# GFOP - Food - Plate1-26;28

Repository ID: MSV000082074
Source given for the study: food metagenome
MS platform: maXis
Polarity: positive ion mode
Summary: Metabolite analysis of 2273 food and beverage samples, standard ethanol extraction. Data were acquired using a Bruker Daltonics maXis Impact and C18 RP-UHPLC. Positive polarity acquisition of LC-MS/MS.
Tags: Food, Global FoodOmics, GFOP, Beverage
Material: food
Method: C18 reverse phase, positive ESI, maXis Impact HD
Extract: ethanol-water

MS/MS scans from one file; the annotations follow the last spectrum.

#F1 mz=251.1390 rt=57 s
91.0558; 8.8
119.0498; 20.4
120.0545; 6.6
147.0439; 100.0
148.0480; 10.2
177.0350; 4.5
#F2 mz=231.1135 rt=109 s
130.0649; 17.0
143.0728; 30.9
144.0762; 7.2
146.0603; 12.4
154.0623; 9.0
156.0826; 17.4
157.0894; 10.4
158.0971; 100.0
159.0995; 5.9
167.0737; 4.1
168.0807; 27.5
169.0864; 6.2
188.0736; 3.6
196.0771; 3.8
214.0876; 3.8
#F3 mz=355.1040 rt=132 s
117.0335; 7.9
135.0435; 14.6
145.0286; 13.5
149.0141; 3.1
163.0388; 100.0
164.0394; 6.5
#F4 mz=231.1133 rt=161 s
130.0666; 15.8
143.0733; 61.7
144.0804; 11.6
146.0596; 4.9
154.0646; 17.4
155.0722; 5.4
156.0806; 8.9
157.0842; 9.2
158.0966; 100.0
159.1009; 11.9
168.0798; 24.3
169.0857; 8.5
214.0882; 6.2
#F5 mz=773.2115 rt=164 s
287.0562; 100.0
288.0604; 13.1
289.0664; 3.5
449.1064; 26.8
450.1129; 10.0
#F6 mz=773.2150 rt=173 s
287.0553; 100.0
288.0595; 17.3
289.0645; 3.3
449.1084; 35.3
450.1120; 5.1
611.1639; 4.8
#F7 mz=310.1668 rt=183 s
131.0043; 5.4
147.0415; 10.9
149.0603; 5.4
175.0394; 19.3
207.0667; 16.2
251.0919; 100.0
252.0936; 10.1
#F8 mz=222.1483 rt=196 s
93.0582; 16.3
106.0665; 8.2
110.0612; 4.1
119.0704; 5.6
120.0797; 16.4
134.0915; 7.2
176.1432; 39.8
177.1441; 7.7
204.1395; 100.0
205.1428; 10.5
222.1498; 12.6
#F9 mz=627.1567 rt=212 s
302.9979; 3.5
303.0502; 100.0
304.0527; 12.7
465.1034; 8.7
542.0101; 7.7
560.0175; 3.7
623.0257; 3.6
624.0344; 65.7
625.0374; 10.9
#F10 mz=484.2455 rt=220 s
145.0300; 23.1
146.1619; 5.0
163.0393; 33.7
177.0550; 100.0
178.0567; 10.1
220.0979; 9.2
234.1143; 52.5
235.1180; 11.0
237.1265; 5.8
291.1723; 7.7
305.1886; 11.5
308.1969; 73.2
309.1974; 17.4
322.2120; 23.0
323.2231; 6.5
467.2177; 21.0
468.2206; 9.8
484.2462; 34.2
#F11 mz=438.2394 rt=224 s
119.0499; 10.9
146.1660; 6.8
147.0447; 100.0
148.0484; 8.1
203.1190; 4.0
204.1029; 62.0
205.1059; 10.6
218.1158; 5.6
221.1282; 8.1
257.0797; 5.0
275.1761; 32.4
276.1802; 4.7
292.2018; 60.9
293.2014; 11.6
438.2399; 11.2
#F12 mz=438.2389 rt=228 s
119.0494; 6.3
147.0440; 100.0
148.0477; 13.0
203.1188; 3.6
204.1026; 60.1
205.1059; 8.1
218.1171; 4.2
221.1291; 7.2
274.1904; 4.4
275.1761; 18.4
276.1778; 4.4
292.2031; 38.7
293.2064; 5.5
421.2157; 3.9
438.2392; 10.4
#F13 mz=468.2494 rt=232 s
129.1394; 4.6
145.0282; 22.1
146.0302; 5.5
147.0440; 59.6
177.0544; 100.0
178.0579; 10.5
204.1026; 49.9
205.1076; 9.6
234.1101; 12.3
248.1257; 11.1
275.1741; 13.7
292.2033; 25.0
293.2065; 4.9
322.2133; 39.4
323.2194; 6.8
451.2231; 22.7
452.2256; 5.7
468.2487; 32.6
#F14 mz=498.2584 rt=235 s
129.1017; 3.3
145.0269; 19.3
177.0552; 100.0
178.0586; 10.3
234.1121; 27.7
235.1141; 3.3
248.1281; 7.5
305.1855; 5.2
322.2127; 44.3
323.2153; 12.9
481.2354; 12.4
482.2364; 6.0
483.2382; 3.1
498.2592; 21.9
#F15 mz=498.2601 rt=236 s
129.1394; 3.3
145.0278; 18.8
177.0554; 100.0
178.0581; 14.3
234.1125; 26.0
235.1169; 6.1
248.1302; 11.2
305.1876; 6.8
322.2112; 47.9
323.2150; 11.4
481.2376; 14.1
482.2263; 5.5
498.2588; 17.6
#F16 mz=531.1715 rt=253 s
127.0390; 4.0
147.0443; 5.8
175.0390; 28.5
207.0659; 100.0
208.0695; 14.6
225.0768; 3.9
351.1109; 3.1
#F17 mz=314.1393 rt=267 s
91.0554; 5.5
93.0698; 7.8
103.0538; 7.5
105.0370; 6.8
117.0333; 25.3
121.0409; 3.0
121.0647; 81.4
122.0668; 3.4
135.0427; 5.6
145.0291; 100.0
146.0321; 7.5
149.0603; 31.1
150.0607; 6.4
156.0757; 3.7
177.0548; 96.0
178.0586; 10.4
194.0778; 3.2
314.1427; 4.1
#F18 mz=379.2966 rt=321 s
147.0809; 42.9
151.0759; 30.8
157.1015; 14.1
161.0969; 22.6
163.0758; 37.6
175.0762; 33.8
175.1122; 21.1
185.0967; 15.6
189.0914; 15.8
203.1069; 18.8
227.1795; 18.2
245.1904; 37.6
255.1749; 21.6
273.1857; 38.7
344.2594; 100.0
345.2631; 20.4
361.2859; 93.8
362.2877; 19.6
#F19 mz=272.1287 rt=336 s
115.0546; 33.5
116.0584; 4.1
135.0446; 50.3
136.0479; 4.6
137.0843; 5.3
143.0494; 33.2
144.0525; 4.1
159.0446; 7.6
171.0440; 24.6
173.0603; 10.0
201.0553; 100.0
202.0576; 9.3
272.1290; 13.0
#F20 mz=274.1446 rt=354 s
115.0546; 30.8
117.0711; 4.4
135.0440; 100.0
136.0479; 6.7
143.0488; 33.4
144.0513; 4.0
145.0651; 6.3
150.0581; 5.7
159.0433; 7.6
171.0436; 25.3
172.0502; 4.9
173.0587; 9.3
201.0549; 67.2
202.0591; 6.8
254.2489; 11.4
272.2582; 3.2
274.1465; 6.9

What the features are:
F1 (251.1390): Composition C13H19N2O3+; not identified further.
Chance of each structure for C13H18N2O3 [M+H]+: NCCCCN(O)C(=O)C=Cc1ccc(O)cc1: 0.06; 1-Coumaroyl-2-hydroxyputrescine, NCCC(O)CNC(=O)C=Cc1ccc(O)cc1: 0.06; not listed: 0.88
Peak formulas, by exact mass: m/z 119.0498 C8H7O+; m/z 147.0439 C9H7O2+
F2 (231.1135): [M+H]+, C13H14N2O2, CC1NC(C(=O)O)Cc2c1[nH]c1ccccc21, Tetrahydroharman-3-carboxylic acid [level 2].
Peak formulas, by exact mass: m/z 130.0649 C9H8N+ indolylmethyl (quinolinium); m/z 143.0728 C10H9N+•; m/z 146.0603 C9H8NO+ (loss of C4H7NO); m/z 157.0894 C11H11N+•; m/z 158.0971 C11H12N+ (loss of C2H3NO2); m/z 168.0807 C12H10N+ (loss of CH5NO2); m/z 214.0876 C13H12NO2+ (loss of NH3)
F3 (355.1040): Putatively Chlorogenic Acid (C16H18O9, [M+H]+): O=C(C=Cc1ccc(O)c(O)c1)OC1CC(O)(C(=O)O)CC(O)C1O Alternative with the same formula: Cryptochlorogenic acid (O=C(C=Cc1ccc(O)c(O)c1)OC1C(O)CC(O)(C(=O)O)CC1O).
Peak formulas, by exact mass: m/z 117.0335 C8H5O+; m/z 135.0435 C8H7O2+; m/z 145.0286 C9H5O2+; m/z 163.0388 C9H7O3+
F4 (231.1133): Neutral formula C13H14N2O2 ([M+H]+); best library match Tetrahydroharman-3-carboxylic acid, SMILES CC1NC(C(=O)O)Cc2c1[nH]c1ccccc21.
Peak formulas, by exact mass: m/z 143.0733 C10H9N+•; m/z 144.0804 C10H10N+ (loss of C3H5NO2); m/z 146.0596 C9H8NO+ (loss of C4H7NO); m/z 154.0646 C11H8N+ (loss of C2H7NO2); m/z 156.0806 C11H10N+ (loss of C2H5NO2); m/z 158.0966 C11H12N+ (loss of C2H3NO2)
F5 (773.2115): Putatively Kaempferol 3-sophoroside-7-glucoside (C33H40O21, [M+H]+): O=c1c(OC2OC(CO)C(O)C(O)C2OC2OC(CO)C(O)C(O)C2O)c(-c2ccc(O)cc2)oc2cc(OC3OC(CO)C(O)C(O)C3O)cc(O)c12 Regioisomers cannot be ruled out by MS2.
Peak formulas, by exact mass: m/z 287.0562 C15H11O6+
F6 (773.2150): Composition C33H41O21+; not identified further.
Peak formulas, by exact mass: m/z 287.0553 C15H11O6+; m/z 449.1084 C21H21O11+; m/z 611.1639 C27H31O16+
F7 (310.1668): [M]+ of Sinapine (C16H24NO5); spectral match. COc1cc(C=CC(=O)OCC[N+](C)(C)C)cc(OC)c1O.
Peak formulas, by exact mass: m/z 251.0919 C13H15O5+ (loss of C3H9N)
F8 (222.1483): Composition C13H20NO2+; not identified further. (p = 1.00).
Peak formulas, by exact mass: m/z 93.0582 C6H7N+•; m/z 110.0612 C6H8NO+; m/z 176.1432 C12H18N+ (loss of CH2O2); m/z 204.1395 C13H18NO+ (loss of H2O); m/z 222.1498 precursor
F9 (627.1567): Composition C27H31O17+; not identified further. Class: Flavonoids.
Chance of each structure: Delphinidin 3,5-diglucoside, OCC1OC(Oc2cc3c(OC4OC(CO)C(O)C(O)C4O)cc(O)cc3[o+]c2-c2cc(O)c(O)c(O)c2)C(O)C(O)C1O as [M]+: 0.18; q-Gal-glu, O=c1c(OC2OC(CO)C(O)C(O)C2O)c(-c2ccc(O)c(O)c2)oc2cc(OC3OC(CO)C(O)C(O)C3O)cc(O)c12 as [M+H]+: 0.08; not listed: 0.74
Peak formulas, by exact mass: m/z 303.0502 C15H11O7+; m/z 465.1034 C21H21O12+
F10 (484.2455): Composition C26H34N3O6+; not identified further.
Peak formulas, by exact mass: m/z 163.0393 C9H7O3+; m/z 177.0550 C10H9O3+; m/z 220.0979 C12H14NO3+; m/z 305.1886 C20H23N3+•; m/z 308.1969 C16H26N3O3+; m/z 322.2120 C17H28N3O3+; m/z 467.2177 C26H31N2O6+ (loss of NH3); m/z 484.2462 precursor
F11 (438.2394): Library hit: Dicoumaroyl Spermidine; C25H31N3O4; [M+H]+; N(CCCNCCCCNC(=O)C=Cc1ccc(O)cc1)C(=O)C=Cc1ccc(O)cc1.
Peak formulas, by exact mass: m/z 119.0499 C8H7O+; m/z 146.1660 C7H20N3+; m/z 147.0447 C9H7O2+ coumaroyl acylium; m/z 203.1190 C12H15N2O+; m/z 204.1029 C12H14NO2+; m/z 221.1282 C12H17N2O2+; m/z 275.1761 C16H23N2O2+; m/z 292.2018 C16H26N3O2+; m/z 293.2014 C20H25N2+; m/z 438.2399 precursor
F12 (438.2389): [M+H]+, C25H31N3O4, O=C(C=Cc1ccc(O)cc1)NCCCCNCCCNC(=O)C=Cc1ccc(O)cc1, Dicoumaroyl Spermidine [level 2] A positional isomer or stereoisomer could give the same spectrum.
Peak formulas, by exact mass: m/z 119.0494 C8H7O+; m/z 147.0440 C9H7O2+ coumaroyl acylium; m/z 203.1188 C12H15N2O+; m/z 204.1026 C12H14NO2+; m/z 221.1291 C12H17N2O2+; m/z 275.1761 C16H23N2O2+; m/z 292.2031 C16H26N3O2+; m/z 438.2392 precursor
F13 (468.2494): Composition C26H34N3O5+; not identified further.
Peak formulas, by exact mass: m/z 129.1394 C7H17N2+; m/z 145.0282 C9H5O2+; m/z 147.0440 C9H7O2+; m/z 177.0544 C10H9O3+; m/z 204.1026 C12H14NO2+; m/z 292.2033 C16H26N3O2+; m/z 322.2133 C17H28N3O3+; m/z 451.2231 C26H31N2O5+ (loss of NH3); m/z 468.2487 precursor
F14 (498.2584): Composition C27H36N3O6+; not identified further. (p = 1.00).
Peak formulas, by exact mass: m/z 177.0552 C10H9O3+; m/z 234.1121 C13H16NO3+; m/z 248.1281 C14H18NO3+; m/z 305.1855 C17H25N2O3+; m/z 322.2127 C17H28N3O3+; m/z 481.2354 C27H33N2O6+ (loss of NH3); m/z 498.2592 precursor
F15 (498.2601): Composition C27H36N3O6+; not identified further. Class: Phenols.
Peak formulas, by exact mass: m/z 145.0278 C9H5O2+; m/z 177.0554 C10H9O3+; m/z 234.1125 C13H16NO3+; m/z 305.1876 C17H25N2O3+; m/z 498.2588 precursor
F16 (531.1715): Composition C23H31O14+; not identified further. Class: Cinnamic acids and derivatives. (p = 1.00).
Peak formulas, by exact mass: m/z 127.0390 C6H7O3+; m/z 147.0443 C9H7O2+; m/z 175.0390 C10H7O3+; m/z 207.0659 C11H11O4+
F17 (314.1393): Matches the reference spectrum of feruloyltyramine. Formula C18H19NO4, ion [M+H]+, structure COc1cc(C=CC(=O)NCCc2ccc(O)cc2)ccc1O. Isomers are not excluded.
Peak formulas, by exact mass: m/z 91.0554 C7H7+ benzyl/tropylium; m/z 93.0698 C7H9+; m/z 103.0538 C8H7+; m/z 117.0333 C8H5O+; m/z 121.0647 C8H9O+; m/z 145.0291 C9H5O2+; m/z 149.0603 C9H9O2+; m/z 177.0548 C10H9O3+ feruloyl acylium; m/z 314.1427 precursor
F18 (379.2966): Best ion formula, uncertain: C22H39N2O3+. (p = 0.81).
Peak formulas, by exact mass: m/z 147.0809 C10H11O+; m/z 151.0759 C9H11O2+; m/z 157.1015 C12H13+; m/z 161.0969 C11H13O+; m/z 163.0758 C10H11O2+; m/z 175.0762 C11H11O2+; m/z 175.1122 C12H15O+; m/z 185.0967 C13H13O+; m/z 189.0914 C12H13O2+; m/z 203.1069 C13H15O2+; m/z 245.1904 C17H25O+; m/z 344.2594 C22H34NO2+ (loss of H2O + NH3); m/z 361.2859 C22H37N2O2+ (loss of H2O)
F19 (272.1287): Piperyline, C16H17NO3, [M+H]+, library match (level 2). SMILES O=C(C=CC=Cc1ccc2c(c1)OCO2)N1CCCC1.
Peak formulas, by exact mass: m/z 115.0546 C9H7+; m/z 135.0446 C8H7O2+; m/z 143.0494 C10H7O+; m/z 159.0446 C10H7O2+; m/z 171.0440 C11H7O2+; m/z 173.0603 C11H9O2+ (loss of C5H9NO); m/z 201.0553 C12H9O3+ (loss of C4H9N); m/z 272.1290 precursor
F20 (274.1446): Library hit: Piperlonguminine; C16H19NO3; [M+H]+; CC(C)CNC(=O)C=CC=Cc1ccc2c(c1)OCO2.
Peak formulas, by exact mass: m/z 115.0546 C9H7+; m/z 135.0440 C8H7O2+; m/z 143.0488 C10H7O+; m/z 145.0651 C10H9O+; m/z 171.0436 C11H7O2+; m/z 201.0549 C12H9O3+ (loss of C4H11N); m/z 274.1465 precursor
